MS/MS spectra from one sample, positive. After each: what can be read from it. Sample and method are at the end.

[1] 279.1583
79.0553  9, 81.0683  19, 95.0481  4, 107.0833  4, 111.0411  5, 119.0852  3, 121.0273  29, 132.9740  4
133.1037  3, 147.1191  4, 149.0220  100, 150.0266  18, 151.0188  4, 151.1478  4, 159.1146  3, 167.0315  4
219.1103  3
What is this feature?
Ion C16H23O4+, likely [M+H]+ of C16H22O4; structure open. Class: Benzene and substituted derivatives. tR 3.3 min.
Fragment ions: 149.0220 C8H5O3+ (C8H18O lost); 121.0273 C7H5O2+ (C9H18O2 lost); 95.0481 C6H7O+ (C10H16O3 lost); 81.0683 C6H9+ (C10H14O4 lost)

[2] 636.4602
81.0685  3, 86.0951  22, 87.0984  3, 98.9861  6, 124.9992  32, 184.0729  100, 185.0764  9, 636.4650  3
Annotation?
Fragments are those of a phosphatidylcholine. Mass fits PC 25:0, C33H66NO8P, as [M+H]+. Sum composition; the individual chains are not resolved. tR 3.6 min.
Fragment ions: 86.0951 C5H12N+

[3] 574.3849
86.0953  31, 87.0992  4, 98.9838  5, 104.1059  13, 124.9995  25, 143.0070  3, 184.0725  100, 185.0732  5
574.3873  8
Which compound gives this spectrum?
[M+H]+ of LPC 22:3, C30H56NO7P (rule-based lipid annotation). tR 3.2 min.
Fragment ions: 574.3873 C30H57NO7P+ precursor; 104.1059 C5H14NO+; 98.9838 H4O4P+; 86.0953 C5H12N+

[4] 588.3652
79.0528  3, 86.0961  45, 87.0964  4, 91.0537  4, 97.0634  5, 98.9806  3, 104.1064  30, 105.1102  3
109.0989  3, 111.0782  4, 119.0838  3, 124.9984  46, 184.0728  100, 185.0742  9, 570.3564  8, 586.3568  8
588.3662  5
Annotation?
[M+H]+ of PC 22:3, C30H54NO8P. tR 2.8 min.
Fragment ions: 588.3662 C30H55NO8P+ precursor; 570.3564 C30H53NO7P+ (H2O lost); 111.0782 C7H11O+; 104.1064 C5H14NO+; 97.0634 C6H9O+; 91.0537 C7H7+; 86.0961 C5H12N+

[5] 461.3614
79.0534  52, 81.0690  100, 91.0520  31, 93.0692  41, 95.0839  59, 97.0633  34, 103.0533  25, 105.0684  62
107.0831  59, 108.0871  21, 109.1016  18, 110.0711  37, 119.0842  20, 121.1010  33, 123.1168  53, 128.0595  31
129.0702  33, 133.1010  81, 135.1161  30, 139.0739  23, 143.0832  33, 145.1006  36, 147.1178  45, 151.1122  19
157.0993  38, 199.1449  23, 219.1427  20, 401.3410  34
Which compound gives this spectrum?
Precursor ion composition C29H49O4+; no structure assigned. tR 4.0 min.
Fragment ions: 401.3410 C27H45O2+ (C2H4O2 lost); 199.1449 C15H19+; 157.0993 C12H13+; 151.1122 C10H15O+; 145.1006 C11H13+; 143.0832 C11H11+; 139.0739 C8H11O2+; 135.1161 C10H15+; 133.1010 C10H13+; 129.0702 C10H9+; 123.1168 C9H15+; 121.1010 C9H13+; 119.0842 C9H11+; 109.1016 C8H13+; 107.0831 C8H11+; 105.0684 C8H9+; 103.0533 C8H7+; 97.0633 C6H9O+; 95.0839 C7H11+; 93.0692 C7H9+; 91.0520 C7H7+; 81.0690 C6H9+; 79.0534 C6H7+

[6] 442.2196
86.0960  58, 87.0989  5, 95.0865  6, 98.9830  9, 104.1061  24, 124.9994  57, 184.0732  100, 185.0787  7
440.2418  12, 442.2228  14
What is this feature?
Ion C18H37NO9P+, likely [M+H]+ of C18H36NO9P; structure open. Class: Glycerophospholipids. tR 2.4 min.
Fragment ions: 104.1061 C5H14NO+; 98.9830 H4O4P+; 86.0960 C5H12N+

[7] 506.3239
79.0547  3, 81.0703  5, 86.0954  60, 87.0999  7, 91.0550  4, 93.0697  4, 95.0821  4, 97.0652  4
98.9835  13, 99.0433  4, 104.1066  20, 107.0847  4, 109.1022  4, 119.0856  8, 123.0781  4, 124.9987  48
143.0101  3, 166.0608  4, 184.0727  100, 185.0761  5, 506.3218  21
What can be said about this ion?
Level 3: LPC 17:2 | C25H48NO7P | [M+H]+. tR 2.8 min.
Fragment ions: 506.3218 C25H49NO7P+ precursor; 123.0781 C8H11O+; 119.0856 C9H11+; 104.1066 C5H14NO+; 98.9835 H4O4P+; 91.0550 C7H7+; 86.0954 C5H12N+; 81.0703 C6H9+

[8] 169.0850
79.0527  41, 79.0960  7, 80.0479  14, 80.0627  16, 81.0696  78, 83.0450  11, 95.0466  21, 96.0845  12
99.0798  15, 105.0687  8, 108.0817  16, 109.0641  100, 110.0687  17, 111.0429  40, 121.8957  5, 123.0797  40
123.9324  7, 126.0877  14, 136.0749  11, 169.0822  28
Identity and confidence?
Ion formula C9H13O3+; adduct and structure open. tR 2.4 min.
Fragment ions: 123.0797 C8H11O+ (CH2O2 lost); 111.0429 C6H7O2+ (C3H6O lost); 109.0641 C7H9O+ (C2H4O2 lost); 105.0687 C8H9+ (CH2O2 + H2O lost); 99.0798 C6H11O+ (C3H2O2 lost); 81.0696 C6H9+ (C3H4O3 lost); 79.0527 C6H7+ (C3H6O3 lost)

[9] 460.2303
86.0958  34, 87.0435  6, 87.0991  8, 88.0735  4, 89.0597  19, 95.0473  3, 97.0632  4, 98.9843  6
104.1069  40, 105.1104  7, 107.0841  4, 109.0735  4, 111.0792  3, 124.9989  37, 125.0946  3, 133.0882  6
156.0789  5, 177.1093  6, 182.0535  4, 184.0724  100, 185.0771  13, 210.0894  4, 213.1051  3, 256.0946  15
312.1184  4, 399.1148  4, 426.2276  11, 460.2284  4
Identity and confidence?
Ion formula C18H39NO10P+; adduct and structure open. This ion alone may not settle the call. tR 2.3 min.
Fragment ions: 460.2284 C18H39NO10P+ precursor; 312.1184 C11H23NO7P+ (C7H16O3 lost); 256.0946 C8H19NO6P+; 177.1093 C8H17O4+; 156.0789 C11H10N+; 104.1069 C5H14NO+; 98.9843 H4O4P+; 89.0597 C4H9O2+; 87.0435 C4H7O2+; 86.0958 C5H12N+

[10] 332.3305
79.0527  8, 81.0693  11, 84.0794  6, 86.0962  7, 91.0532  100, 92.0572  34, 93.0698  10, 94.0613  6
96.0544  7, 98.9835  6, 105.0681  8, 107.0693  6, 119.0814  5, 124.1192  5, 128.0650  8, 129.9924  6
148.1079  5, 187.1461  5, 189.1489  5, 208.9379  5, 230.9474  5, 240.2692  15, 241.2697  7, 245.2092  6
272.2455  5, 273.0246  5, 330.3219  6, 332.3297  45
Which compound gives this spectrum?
Ion formula C23H42N+; adduct and structure open. Class: Benzene and substituted derivatives. tR 3.3 min.
Fragment ions: 332.3297 C23H42N+ precursor; 105.0681 C8H9+; 93.0698 C7H9+; 91.0532 C7H7+; 86.0962 C5H12N+; 84.0794 C5H10N+; 81.0693 C6H9+; 79.0527 C6H7+

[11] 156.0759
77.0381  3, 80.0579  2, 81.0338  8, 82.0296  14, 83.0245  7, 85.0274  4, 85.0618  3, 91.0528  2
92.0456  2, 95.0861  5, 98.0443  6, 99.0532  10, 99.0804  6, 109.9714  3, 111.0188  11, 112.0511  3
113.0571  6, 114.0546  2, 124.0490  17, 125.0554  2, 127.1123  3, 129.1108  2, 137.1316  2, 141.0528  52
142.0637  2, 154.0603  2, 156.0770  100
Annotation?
[M+H]+ of C6H9N3O2. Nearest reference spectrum 4-Amino-2,6-dimethoxypyrimidine, COc1cc(N)nc(OC)n1; the fit is partial, so an isomer is as likely. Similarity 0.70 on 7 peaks. tR 2.5 min.
Fragment ions: 156.0770 C6H10N3O2+ precursor; 124.0490 C5H6N3O+ (CH4O lost); 111.0188 C4H3N2O2+ (C2H7N lost); 99.0532 C4H7N2O+ (C2H3NO lost); 82.0296 C4H4NO+ (C2H6N2O lost)

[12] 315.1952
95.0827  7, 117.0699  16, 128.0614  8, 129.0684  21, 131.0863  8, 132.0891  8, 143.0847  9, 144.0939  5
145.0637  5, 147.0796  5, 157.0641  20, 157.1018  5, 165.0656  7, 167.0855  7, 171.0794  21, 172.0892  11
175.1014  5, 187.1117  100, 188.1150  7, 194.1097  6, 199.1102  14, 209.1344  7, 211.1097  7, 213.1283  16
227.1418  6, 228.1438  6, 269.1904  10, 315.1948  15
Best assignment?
Tentative: 1,4a-dimethyl-9-oxo-7-propan-2-yl-3,4,10,10a-tetrahydro-2H-phenanthrene-1-carboxylic acid (C20H26O3, [M+H]+), CC(C)c1ccc2c(c1)C(=O)CC1C(C)(C(=O)O)CCCC21C, or a close isomer. Compound class: Lipids and lipid-like molecules / Prenol lipids. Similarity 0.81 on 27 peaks. tR 3.0 min.
Fragment ions: 315.1948 C20H27O3+ precursor; 269.1904 C19H25O+ (CH2O2 lost); 227.1418 C16H19O+ (C4H8O2 lost); 211.1097 C15H15O+ (C5H12O2 lost); 199.1102 C14H15O+ (C6H12O2 lost); 187.1117 C13H15O+ (C7H12O2 lost); 171.0794 C12H11O+ (C8H16O2 lost); 167.0855 C13H11+ (C7H16O3 lost); 157.0641 C11H9O+ (C9H18O2 lost); 147.0796 C10H11O+ (C10H16O2 lost); 145.0637 C10H9O+ (C10H18O2 lost); 143.0847 C11H11+ (C9H16O3 lost); 129.0684 C10H9+ (C10H18O3 lost); 117.0699 C9H9+ (C11H18O3 lost)

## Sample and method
The study covers: Mus musculus, Trypanosoma cruzi
Mass spectrometer: maXis
Preparation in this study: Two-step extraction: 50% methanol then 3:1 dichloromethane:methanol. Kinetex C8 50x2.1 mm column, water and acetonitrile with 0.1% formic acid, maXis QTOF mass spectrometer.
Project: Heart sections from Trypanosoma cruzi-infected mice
